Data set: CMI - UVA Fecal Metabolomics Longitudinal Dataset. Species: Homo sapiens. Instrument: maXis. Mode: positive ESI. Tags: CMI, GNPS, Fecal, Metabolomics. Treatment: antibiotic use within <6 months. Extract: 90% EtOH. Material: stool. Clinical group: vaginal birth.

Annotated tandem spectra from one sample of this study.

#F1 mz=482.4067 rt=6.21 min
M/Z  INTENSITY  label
85.1006  28  C6H13+
89.0602  100
111.1151  6
113.1315  23
133.0863  85
177.1149  35
183.2144  13
221.1409  9
239.1445  7
283.1750  54  C12H27O7+
284.1825  7
315.2948  5
465.3766  51
466.3868  8
Annotation?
The ion is C25H56NO7+. Class: Organooxygen compounds. Confidence 0.99.

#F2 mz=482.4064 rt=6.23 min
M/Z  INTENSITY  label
85.1030  9
89.0604  100
99.1162  7
107.0666  6
133.0867  71
134.0926  10
177.1122  54
195.1268  11  C11H17NO2+•
271.2626  6
283.1755  77  C12H27O7+
284.1797  12
315.2906  10
465.3808  41  C25H53O7+ loss of NH3
466.3863  7
Which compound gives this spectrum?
C25H56NO7+; most likely C25H52O7 as [M+NH4]+. No structure assigned. Class: Organooxygen compounds. Confidence 0.97.
Ranked candidates for C25H52O7 [M+NH4]+: CCCCCCCCCCCCCOCCOCCOCCOCCOCCOCCO 30%; CC(C)CCCCCCCCCCOCCOCCOCCOCCOCCOCCO 12%; not listed 58%

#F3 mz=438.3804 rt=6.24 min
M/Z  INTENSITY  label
85.1012  21  C6H13+
89.0600  55
99.1160  9
133.0865  97
134.0915  10
141.1642  8  C10H21+
177.1149  26
180.9936  16
237.0544  13
239.1503  100  C10H23O6+
240.1555  14
377.3191  14
421.3495  46
433.1943  10
Identity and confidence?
C23H52NO6+; most likely C23H48O6 as [M+NH4]+. No structure assigned. Confidence 0.94.
Ranked candidates for C23H48O6 [M+NH4]+: 2-[2-[2-[2-(2-tridecoxyethoxy)ethoxy]ethoxy]ethoxy]ethanol, CCCCCCCCCCCCCOCCOCCOCCOCCOCCO 30%; not listed 70%

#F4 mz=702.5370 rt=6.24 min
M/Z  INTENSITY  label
85.1021  15  C6H13+
87.0442  15  C4H7O2+
89.0592  100  C4H9O2+
99.1170  19  C7H15+
133.0877  75
177.1151  36  C11H15NO+•
183.2145  20
221.1364  20
265.1672  17  C12H25O6+
315.2874  16
397.2483  13
503.3172  26
685.5151  52  C35H73O12+ loss of NH3
702.5373  78  C35H76NO12+ precursor
What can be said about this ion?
The ion is C35H76NO12+. Class: Organooxygen compounds. Confidence 0.98.

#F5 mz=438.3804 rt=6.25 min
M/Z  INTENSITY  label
85.1019  7  C6H13+
89.0592  64
99.1177  19  C7H15+
127.1440  7
133.0864  82
177.1125  10
178.9990  7
183.2098  8
195.1227  12  C8H19O5+
239.1489  100  C10H23O6+
240.1501  10
271.2594  12
421.3533  47  C23H49O6+ loss of NH3
433.1853  10
Annotation?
C23H52NO6+; most likely C23H48O6 as [M+NH4]+. No structure assigned. Class: Organooxygen compounds. Confidence 0.94.
Ranked candidates for C23H48O6 [M+NH4]+: 2-[2-[2-[2-(2-tridecoxyethoxy)ethoxy]ethoxy]ethoxy]ethanol, CCCCCCCCCCCCCOCCOCCOCCOCCOCCO 30%; not listed 70%

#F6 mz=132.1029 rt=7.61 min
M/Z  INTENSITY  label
86.0964  100  C5H12N+ loss of CH2O2
87.1033  5
88.0047  4
91.9657  4
97.0089  12
98.0083  4
100.0203  5
107.0150  4
110.0163  4
113.0375  4
113.9620  3
115.9600  5
116.9752  5
132.1045  26
Identity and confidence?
C6H14NO2+; most likely C6H13NO2 as [M+H]+. No structure assigned. Class: Carboxylic acids and derivatives. Confidence 0.96.
Ranked candidates for C6H13NO2 [M+H]+: Leucine, CC(C)CC(N)C(=O)O 13%; Isoleucine, CCC(C)C(N)C(=O)O 6%; Norleucine, CCCCC(N)C(=O)O 4%; not listed 77%

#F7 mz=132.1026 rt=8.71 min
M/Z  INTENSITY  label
78.9984  10
86.0966  100  C5H12N+ loss of CH2O2
92.9045  7
97.0083  9
100.0166  8
109.9942  5
111.0184  14
115.9629  8
117.9579  9
121.9645  7
122.9625  5
126.9648  8
What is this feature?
C6H14NO2+; most likely C6H13NO2 as [M+H]+. No structure assigned. Class: Carboxylic acids and derivatives. Confidence 0.94.
Ranked candidates for C6H13NO2 [M+H]+: Leucine, CC(C)CC(N)C(=O)O 50%; Isoleucine, CCC(C)C(N)C(=O)O 7%; not listed 43%

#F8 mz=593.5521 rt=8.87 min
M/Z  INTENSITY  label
107.0851  21  C8H11+
123.1164  15  C9H15+
135.1173  8  C10H15+
163.1533  10
167.1831  8
185.1543  8  C11H21O2+
247.2442  51  C18H31+
248.2484  8
265.2556  61  C18H33O+
266.2535  19
309.3278  16
310.3100  18
311.2956  100  C20H39O2+
312.3013  12
Best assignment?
The ion is C38H73O4+. Confidence 0.98.

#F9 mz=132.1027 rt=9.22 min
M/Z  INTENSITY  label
78.9997  5
86.0959  100  C5H12N+ loss of CH2O2
88.0033  7
97.0087  6
98.0089  5
109.0212  11
115.9649  5
116.9728  3
121.9630  10
132.1018  23  C6H14NO2+ precursor
Annotation?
C6H14NO2+; most likely C6H13NO2 as [M+H]+. No structure assigned. Class: Carboxylic acids and derivatives. Confidence 0.96.
Ranked candidates for C6H13NO2 [M+H]+: Leucine, CC(C)CC(N)C(=O)O 13%; Isoleucine, CCC(C)C(N)C(=O)O 6%; Norleucine, CCCCC(N)C(=O)O 4%; not listed 77%

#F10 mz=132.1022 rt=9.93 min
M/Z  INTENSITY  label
86.0967  100  C5H12N+ loss of CH2O2
88.0050  11
90.0545  6  C3H8NO2+ loss of C3H6
92.9054  9
115.9508  4
121.9651  4
124.9651  6
132.1035  6  C6H14NO2+ precursor
Best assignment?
The ion is C6H14NO2+. Confidence 0.92.
Ranked candidates for C6H13NO2 [M+H]+: Isoleucine, CCC(C)C(N)C(=O)O 5%; Leucine, CC(C)CC(N)C(=O)O 5%; not listed 90%
